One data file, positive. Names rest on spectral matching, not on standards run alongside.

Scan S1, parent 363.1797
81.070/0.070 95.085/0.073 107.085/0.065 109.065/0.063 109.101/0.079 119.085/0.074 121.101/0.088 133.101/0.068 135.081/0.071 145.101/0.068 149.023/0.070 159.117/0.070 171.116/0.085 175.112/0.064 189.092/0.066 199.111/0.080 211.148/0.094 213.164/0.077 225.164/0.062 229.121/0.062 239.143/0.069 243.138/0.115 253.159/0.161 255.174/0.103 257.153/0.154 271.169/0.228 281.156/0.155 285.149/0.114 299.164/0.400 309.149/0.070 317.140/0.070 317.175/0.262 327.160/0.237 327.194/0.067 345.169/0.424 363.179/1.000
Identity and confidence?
Fragment formulas: 345.169 C20H25O5+, 327.160 C20H23O4+, 317.175 C19H25O4+, 299.164 C19H23O3+, 271.169 C18H23O2+, 253.159 C18H21O+. Likely formula C20H26O6 ([M+H]+, ion C20H27O6+). Estimated probability 0.86. Elutes at 7.7 min.

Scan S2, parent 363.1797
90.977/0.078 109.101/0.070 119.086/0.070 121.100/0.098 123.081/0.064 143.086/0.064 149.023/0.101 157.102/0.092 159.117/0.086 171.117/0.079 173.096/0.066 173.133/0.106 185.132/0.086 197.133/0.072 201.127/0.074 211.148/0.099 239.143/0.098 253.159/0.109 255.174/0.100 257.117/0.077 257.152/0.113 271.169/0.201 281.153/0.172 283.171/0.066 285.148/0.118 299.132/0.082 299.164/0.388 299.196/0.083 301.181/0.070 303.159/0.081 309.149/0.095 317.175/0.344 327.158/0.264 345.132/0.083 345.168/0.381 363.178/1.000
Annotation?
Likely formula C20H26O6 ([M+H]+, ion C20H27O6+). Estimated probability 0.89. Elutes at 7.8 min.

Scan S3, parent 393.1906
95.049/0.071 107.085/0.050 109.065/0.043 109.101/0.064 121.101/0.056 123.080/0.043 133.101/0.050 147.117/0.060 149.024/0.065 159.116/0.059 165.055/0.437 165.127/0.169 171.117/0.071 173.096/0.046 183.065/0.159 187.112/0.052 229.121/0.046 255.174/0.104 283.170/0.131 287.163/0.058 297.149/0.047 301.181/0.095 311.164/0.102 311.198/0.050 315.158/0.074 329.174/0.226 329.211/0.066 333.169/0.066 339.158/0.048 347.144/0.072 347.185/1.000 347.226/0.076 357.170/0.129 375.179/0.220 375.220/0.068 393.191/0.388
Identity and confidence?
Assigned ions: 347.185 C20H27O5+, 329.174 C20H25O4+, 165.055 C9H9O3+. Likely formula C21H28O7 ([M+H]+, ion C21H29O7+). Estimated probability 0.85. Elutes at 8.0 min.

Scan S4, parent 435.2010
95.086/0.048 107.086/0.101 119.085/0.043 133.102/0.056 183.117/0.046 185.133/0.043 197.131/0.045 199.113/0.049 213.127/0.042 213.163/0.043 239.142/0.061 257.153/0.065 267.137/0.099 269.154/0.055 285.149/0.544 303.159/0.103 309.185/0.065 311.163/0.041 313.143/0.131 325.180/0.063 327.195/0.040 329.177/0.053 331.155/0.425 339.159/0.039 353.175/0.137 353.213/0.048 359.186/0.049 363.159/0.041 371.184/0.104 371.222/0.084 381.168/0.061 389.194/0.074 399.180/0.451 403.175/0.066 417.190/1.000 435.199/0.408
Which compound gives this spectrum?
Likely formula C23H30O8 ([M+H]+, ion C23H31O8+). Estimated probability 0.82. Elutes at 8.1 min.

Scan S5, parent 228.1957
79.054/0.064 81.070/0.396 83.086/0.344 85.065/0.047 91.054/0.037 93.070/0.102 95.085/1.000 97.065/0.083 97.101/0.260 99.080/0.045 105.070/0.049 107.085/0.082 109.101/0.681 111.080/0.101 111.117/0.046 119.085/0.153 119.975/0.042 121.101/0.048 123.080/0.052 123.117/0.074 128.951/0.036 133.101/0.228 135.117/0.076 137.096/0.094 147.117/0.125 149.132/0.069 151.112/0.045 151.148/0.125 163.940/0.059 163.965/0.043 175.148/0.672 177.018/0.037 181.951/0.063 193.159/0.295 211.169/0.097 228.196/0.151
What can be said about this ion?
Main product ions: 175.148 C13H19+, 109.101 C8H13+, 95.085 C7H11+. Ion formula C13H26NO2+; adduct and structure open. Likely class: Fatty Acyls. Estimated probability 1.00. Elutes at 8.1 min.

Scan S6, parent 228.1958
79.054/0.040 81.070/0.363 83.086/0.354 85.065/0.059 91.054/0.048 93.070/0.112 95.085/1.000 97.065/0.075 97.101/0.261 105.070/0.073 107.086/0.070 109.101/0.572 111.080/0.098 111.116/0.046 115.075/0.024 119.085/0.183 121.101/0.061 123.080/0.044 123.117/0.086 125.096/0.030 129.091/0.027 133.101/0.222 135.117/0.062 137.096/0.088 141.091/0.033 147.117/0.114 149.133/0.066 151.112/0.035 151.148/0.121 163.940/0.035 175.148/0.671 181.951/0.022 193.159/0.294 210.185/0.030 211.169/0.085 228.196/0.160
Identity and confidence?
Assigned ions: 175.148 C13H19+, 95.085 C7H11+. Ion formula C13H26NO2+; adduct and structure open. Likely class: Fatty Acyls. Estimated probability 1.00. Elutes at 8.2 min.

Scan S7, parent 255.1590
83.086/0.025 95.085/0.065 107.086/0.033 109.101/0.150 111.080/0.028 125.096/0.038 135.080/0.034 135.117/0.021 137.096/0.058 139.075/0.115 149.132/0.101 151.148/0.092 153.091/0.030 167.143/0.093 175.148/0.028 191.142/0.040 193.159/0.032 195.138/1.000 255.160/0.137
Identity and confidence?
Fragments: 195.138 C12H19O2+, 139.075 C8H11O2+, 109.101 C8H13+. Ion formula C14H23O4+; adduct and structure open. Estimated probability 0.99. Elutes at 8.5 min.

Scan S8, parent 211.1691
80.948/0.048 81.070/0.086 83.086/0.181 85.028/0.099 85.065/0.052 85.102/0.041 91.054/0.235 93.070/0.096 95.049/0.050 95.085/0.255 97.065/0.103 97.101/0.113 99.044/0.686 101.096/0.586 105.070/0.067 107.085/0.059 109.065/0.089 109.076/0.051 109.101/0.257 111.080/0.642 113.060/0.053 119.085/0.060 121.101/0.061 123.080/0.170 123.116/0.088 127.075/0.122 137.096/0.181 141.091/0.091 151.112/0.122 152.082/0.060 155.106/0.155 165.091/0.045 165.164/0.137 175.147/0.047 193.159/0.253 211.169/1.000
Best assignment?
Peaks explained: 111.080 C7H11O+, 109.101 C8H13+, 101.096 C6H13O+, 99.044 C5H7O2+. Ion formula C13H23O2+; adduct and structure open. Estimated probability 1.00. Elutes at 10.1 min.

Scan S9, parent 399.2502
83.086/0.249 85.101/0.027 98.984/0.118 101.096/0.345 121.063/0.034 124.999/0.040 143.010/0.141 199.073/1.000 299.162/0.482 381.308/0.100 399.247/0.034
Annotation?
Level 2: Tri(butoxyethyl)phosphate | C18H39O7P | [M+H]+ | CCCCOCCOP(=O)(OCCOCCCC)OCCOCCCC. Belongs to Organic phosphoric acids and derivatives. Elutes at 10.5 min.

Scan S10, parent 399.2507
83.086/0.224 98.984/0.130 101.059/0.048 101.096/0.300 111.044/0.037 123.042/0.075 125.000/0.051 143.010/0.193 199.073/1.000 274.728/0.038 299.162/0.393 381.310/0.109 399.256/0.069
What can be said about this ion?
Assigned ions: 299.162 C12H28O6P+, 199.073 C6H16O5P+, 101.096 C6H13O+. [M+H]+ of C18H39O7P. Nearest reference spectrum Tri(butoxyethyl)phosphate, CCCCOCCOP(=O)(OCCOCCCC)OCCOCCCC; the fit is partial, so an isomer is as likely. Compound class: Organic acids and derivatives / Organic phosphoric acids and derivatives. Elutes at 10.6 min.

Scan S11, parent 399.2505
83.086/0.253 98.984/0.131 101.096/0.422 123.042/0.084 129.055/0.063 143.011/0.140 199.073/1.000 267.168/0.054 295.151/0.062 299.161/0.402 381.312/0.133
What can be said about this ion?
Main product ions: 299.161 C12H28O6P+, 199.073 C6H16O5P+, 143.011 C2H8O5P+, 101.096 C6H13O+, 98.984 H4O4P+, 83.086 C6H11+. [M+H]+ of C18H39O7P. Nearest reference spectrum Tri(butoxyethyl)phosphate, O(CCOCCCC)P(=O)(OCCOCCCC)OCCOCCCC; the fit is partial, so an isomer is as likely. Compound class: Organic phosphoric acids and derivatives. Elutes at 10.7 min.

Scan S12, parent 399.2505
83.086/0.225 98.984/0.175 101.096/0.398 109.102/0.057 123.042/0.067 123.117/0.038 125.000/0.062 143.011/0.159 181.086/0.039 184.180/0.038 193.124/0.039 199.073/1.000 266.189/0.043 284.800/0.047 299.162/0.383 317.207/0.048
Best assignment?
Peaks explained: 199.073 C6H16O5P+, 101.096 C6H13O+. Level 3: C18H39O7P | [M+H]+ | Tri(butoxyethyl)phosphate or isomer | CCCCOCCOP(=O)(OCCOCCCC)OCCOCCCC. Compound class: Organic acids and derivatives / Organic phosphoric acids and derivatives. Elutes at 11.0 min.

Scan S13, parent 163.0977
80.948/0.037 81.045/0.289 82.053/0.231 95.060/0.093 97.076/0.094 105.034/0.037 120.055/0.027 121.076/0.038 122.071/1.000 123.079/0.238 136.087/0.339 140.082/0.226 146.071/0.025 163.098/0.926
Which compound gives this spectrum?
Main product ions: 136.087 C7H10N3+, 122.071 C6H8N3+, 81.045 C4H5N2+. Ion formula C8H11N4+; adduct and structure open. Estimated probability 1.00. Elutes at 11.0 min.

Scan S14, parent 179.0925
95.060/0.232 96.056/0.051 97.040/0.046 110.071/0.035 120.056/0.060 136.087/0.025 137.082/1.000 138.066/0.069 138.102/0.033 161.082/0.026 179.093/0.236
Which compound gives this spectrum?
Peaks explained: 138.066 C6H8N3O+, 137.082 C6H9N4+, 120.056 C6H6N3+, 97.040 C4H5N2O+, 96.056 C4H6N3+, 95.060 C5H7N2+. Ion formula C8H11N4O+; adduct and structure open. Estimated probability 1.00. Elutes at 11.0 min.

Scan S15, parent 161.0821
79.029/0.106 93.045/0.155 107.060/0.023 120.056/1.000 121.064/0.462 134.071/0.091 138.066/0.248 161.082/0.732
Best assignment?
Assigned ions: 134.071 C7H8N3+, 120.056 C6H6N3+, 93.045 C5H5N2+, 79.029 C4H3N2+. Ion formula C8H9N4+; adduct and structure open. Estimated probability 1.00. Elutes at 11.0 min.

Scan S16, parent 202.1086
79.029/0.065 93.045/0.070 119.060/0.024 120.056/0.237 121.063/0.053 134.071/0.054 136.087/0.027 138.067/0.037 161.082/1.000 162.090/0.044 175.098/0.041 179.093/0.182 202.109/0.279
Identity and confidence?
Main product ions: 161.082 C8H9N4+, 120.056 C6H6N3+. Ion formula C10H12N5+; adduct and structure open. Estimated probability 0.99. Elutes at 11.1 min.

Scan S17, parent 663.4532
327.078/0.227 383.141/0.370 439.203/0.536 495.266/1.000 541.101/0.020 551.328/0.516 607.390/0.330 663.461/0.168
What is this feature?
Peaks explained: 495.266 C30H40O4P+, 439.203 C26H32O4P+. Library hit: Tris(2,4-di-tert-butylphenyl)phosphate; C42H63O4P; [M+H]+; c1(OP(=O)(Oc2ccc(C(C)(C)C)cc2C(C)(C)C)Oc2ccc(C(C)(C)C)cc2C(C)(C)C)ccc(C(C)(C)C)cc1C(C)(C)C. Class: Organic phosphoric acids and derivatives. Elutes at 11.1 min.

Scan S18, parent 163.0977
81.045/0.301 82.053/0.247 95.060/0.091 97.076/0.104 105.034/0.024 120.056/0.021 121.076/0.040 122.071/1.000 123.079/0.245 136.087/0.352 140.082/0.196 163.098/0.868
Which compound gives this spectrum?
Fragments: 136.087 C7H10N3+, 122.071 C6H8N3+, 81.045 C4H5N2+. Ion formula C8H11N4+; adduct and structure open. Estimated probability 1.00. Elutes at 11.1 min.

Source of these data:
Source given for the study: environmental samples
MS platform: Q Exactive
Study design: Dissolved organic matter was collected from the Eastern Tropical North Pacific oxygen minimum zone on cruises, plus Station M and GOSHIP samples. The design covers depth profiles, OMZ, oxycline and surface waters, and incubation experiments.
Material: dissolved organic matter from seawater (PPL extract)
Extract: solid phase extraction (PPL), methanol
Method: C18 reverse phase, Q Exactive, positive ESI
Title: Lab ETNP 2017 and 2018
Tags: DOM, marine metabolomes
Accession: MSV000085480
